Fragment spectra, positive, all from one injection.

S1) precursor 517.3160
175.112  999 C12H15O+
199.109  365 C14H15O+
173.097  306 C12H13O+
239.144  190 C17H19O+
499.309  186 C30H43O6+ loss of H2O
215.146  169
481.303  164
187.108  143
161.097  125 C11H13O+
309.226  124 C15H33O6+
189.131  123
500.313  112
229.158  110 C16H21O+
185.099  109
Call: The ion is C30H45O7+. (p = 0.96). Retention time: 15.8 min.

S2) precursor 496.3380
184.073  999
104.107  617 C5H14NO+
496.340  431 precursor
185.076  62
478.323  54 C24H49NO6P+ loss of H2O
86.097  42 C5H12N+
105.110  37
Call: The ion is C24H51NO7P+. Class: Glycerophospholipids. (p = 0.99). Retention time: 16.2 min.

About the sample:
Organism: Eremophila neglecta
Mass spectrometer: micrOTOF-Q II
This injection: setting: eremean; material: leaf extract; phylogenetic clade: h
Study: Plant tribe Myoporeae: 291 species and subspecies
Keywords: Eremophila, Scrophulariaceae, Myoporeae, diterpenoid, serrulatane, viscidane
